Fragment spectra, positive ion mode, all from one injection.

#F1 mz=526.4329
mz:89.062, int:19
mz:112.998, int:6
mz:133.087, int:34
mz:173.028, int:4
mz:177.111, int:7
mz:195.121, int:5, assignment:C8H19O5+
mz:221.138, int:9
mz:283.181, int:5
mz:327.205, int:100, assignment:C14H31O8+ (loss of C13H29N)
mz:449.094, int:4
mz:526.437, int:18, assignment:C27H60NO8+ precursor
Assignment: C27H60NO8+; most likely C27H56O8 as [M+NH4]+. No structure assigned. Class: Organooxygen compounds. (p = 0.95). Observed at 4.4 min.
Candidates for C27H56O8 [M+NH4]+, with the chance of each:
  CCCCCCCCCCCCCOCCOCCOCCOCCOCCOCCOCCO, p=19%
  CCCCCCCCCCCC(C)OCCOCCOCCOCCOCCOCCOCCO (in silico), p=10%
  not listed, p=71%

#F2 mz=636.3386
mz:121.101, int:18, assignment:C9H13+
mz:145.100, int:14, assignment:C11H13+
mz:147.081, int:28, assignment:C10H11O+
mz:149.096, int:24, assignment:C10H13O+
mz:191.109, int:9, assignment:C12H15O2+
mz:215.070, int:8, assignment:C13H11O3+
mz:217.051, int:17, assignment:C12H9O4+
mz:217.087, int:9, assignment:C13H13O3+
mz:227.074, int:10, assignment:C7H15O8+
mz:229.127, int:9
mz:243.068, int:8
mz:245.081, int:19, assignment:C14H13O4+
mz:259.093, int:20
mz:277.106, int:100, assignment:C15H17O5+
mz:278.113, int:9
mz:337.142, int:12, assignment:C21H21O4+
mz:361.178, int:10
mz:379.197, int:10, assignment:C17H31O9+
mz:395.186, int:10
mz:407.222, int:8
mz:411.222, int:23, assignment:C18H35O10+
mz:412.221, int:10, assignment:C17H34NO10+
mz:413.222, int:22
mz:431.220, int:17
mz:432.230, int:13
mz:439.254, int:12, assignment:C20H39O10+ (loss of C13H11NO)
mz:449.234, int:50, assignment:C21H37O10+ (loss of C12H13NO)
mz:456.051, int:8
mz:463.256, int:23, assignment:C22H39O10+ (loss of C11H11NO)
mz:467.244, int:38, assignment:C21H39O11+ (loss of C12H11N)
mz:481.258, int:49
mz:499.272, int:70, assignment:C29H39O7+ (loss of C4H11NO4)
mz:500.276, int:16
mz:527.270, int:12
mz:559.294, int:46, assignment:C31H43O9+ (loss of C2H7NO2)
mz:560.294, int:16
Assignment: Composition C33H50NO11+; not identified further. (p = 0.99). Observed at 3.9 min.

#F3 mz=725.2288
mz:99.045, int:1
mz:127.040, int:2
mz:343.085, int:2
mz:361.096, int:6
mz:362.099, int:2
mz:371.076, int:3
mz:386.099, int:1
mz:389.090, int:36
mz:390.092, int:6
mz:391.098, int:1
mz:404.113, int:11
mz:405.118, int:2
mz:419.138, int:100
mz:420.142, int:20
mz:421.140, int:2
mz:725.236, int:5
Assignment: C33H41O18+; most likely C33H40O18 as [M+H]+. No structure assigned. Class: Flavonoids. (p = 0.98). Observed at 2.7 min.
Candidates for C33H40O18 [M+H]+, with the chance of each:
  Natsudaidain 3-(4-O-3-hydroxy-3-methylglutaroylglucoside), COc1ccc(-c2oc3c(OC)c(OC)c(OC)c(OC)c3c(=O)c2OC2OC(CO)C(OC(=O)CC(C)(O)CC(=O)O)C(O)C2O)cc1OC, p=43%
  COc1ccc(-c2oc3c(OC)c(OC)c(OC)c(OC)c3c(=O)c2OC2OC(COC(=O)CC(C)(O)CC(=O)O)C(O)C(O)C2O)cc1OC, p=36%
  not listed, p=21%

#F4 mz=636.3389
mz:113.097, int:9, assignment:C7H13O+
mz:119.085, int:8, assignment:C9H11+
mz:121.102, int:10, assignment:C9H13+
mz:133.100, int:7, assignment:C10H13+
mz:147.082, int:11, assignment:C10H11O+
mz:149.098, int:33, assignment:C10H13O+
mz:173.096, int:7, assignment:C12H13O+
mz:187.148, int:7, assignment:C14H19+
mz:199.076, int:8, assignment:C13H11O2+
mz:203.143, int:18, assignment:C14H19O+
mz:205.161, int:8, assignment:C14H21O+
mz:217.086, int:8, assignment:C13H13O3+
mz:245.083, int:30
mz:247.099, int:20
mz:259.096, int:10, assignment:C15H15O4+
mz:277.108, int:100, assignment:C15H17O5+
mz:278.113, int:14
mz:343.175, int:7, assignment:C17H27O7+
mz:361.184, int:16, assignment:C17H29O8+
mz:363.159, int:12
mz:379.196, int:13, assignment:C17H31O9+
mz:395.191, int:15, assignment:C17H31O10+
mz:411.219, int:24
mz:413.202, int:8, assignment:C17H33O11+
mz:431.220, int:13
mz:449.235, int:39, assignment:C21H37O10+ (loss of C12H13NO)
mz:463.249, int:21, assignment:C22H39O10+ (loss of C11H11NO)
mz:464.254, int:9
mz:467.246, int:51, assignment:C21H39O11+ (loss of C12H11N)
mz:481.261, int:57, assignment:C22H41O11+ (loss of C11H9N)
mz:482.270, int:9, assignment:C25H40NO8+ (loss of C8H10O3)
mz:499.274, int:83, assignment:C29H39O7+ (loss of C4H11NO4)
mz:500.277, int:20
mz:527.266, int:11, assignment:C30H39O8+ (loss of C3H11NO3)
mz:559.294, int:69, assignment:C31H43O9+ (loss of C2H7NO2)
mz:560.295, int:17
Assignment: Composition C33H50NO11+; not identified further. (p = 0.99). Observed at 3.9 min.

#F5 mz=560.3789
mz:83.083, int:14
mz:85.098, int:9
mz:87.043, int:21, assignment:C4H7O2+
mz:89.057, int:15
mz:91.053, int:10, assignment:C7H7+
mz:103.038, int:100, assignment:C4H7O3+
mz:105.066, int:11
mz:118.078, int:12
mz:121.065, int:22, assignment:C8H9O+
mz:121.101, int:14, assignment:C9H13+
mz:131.070, int:14, assignment:C6H11O3+
mz:132.097, int:7
mz:133.088, int:12, assignment:C6H13O3+
mz:135.076, int:10
mz:146.110, int:10
mz:147.078, int:10
mz:149.096, int:9, assignment:C10H13O+
mz:163.106, int:9
mz:175.097, int:25, assignment:C8H15O4+
mz:177.117, int:17
mz:179.106, int:13, assignment:C11H15O2+
mz:207.122, int:10, assignment:C9H19O5+
mz:209.118, int:7, assignment:C12H17O3+
mz:223.131, int:7, assignment:C13H19O3+
mz:235.118, int:19, assignment:C10H19O6+
mz:247.206, int:70, assignment:C17H27O+
mz:275.230, int:7
mz:285.173, int:27
mz:291.230, int:65, assignment:C19H31O2+
mz:297.167, int:8
mz:315.162, int:7, assignment:C12H27O9+
mz:417.212, int:53, assignment:C20H33O9+ (loss of C9H21N)
mz:464.253, int:7
mz:543.354, int:17, assignment:C29H51O9+ (loss of NH3)
mz:544.360, int:18
mz:560.379, int:93, assignment:C29H54NO9+ precursor
Assignment: Composition C29H54NO9+; not identified further. (p = 0.97). Observed at 4.1 min.

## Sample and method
Mass spectrometer: Maxis II HD Bruker q-TOF
Run details: run type: standard; material: pentanedioic acid
Study: NIH NGC Natural Products 2406 Standards analyzed by untargeted LC-MS/MS in positive ionization mode - part 1
Accession: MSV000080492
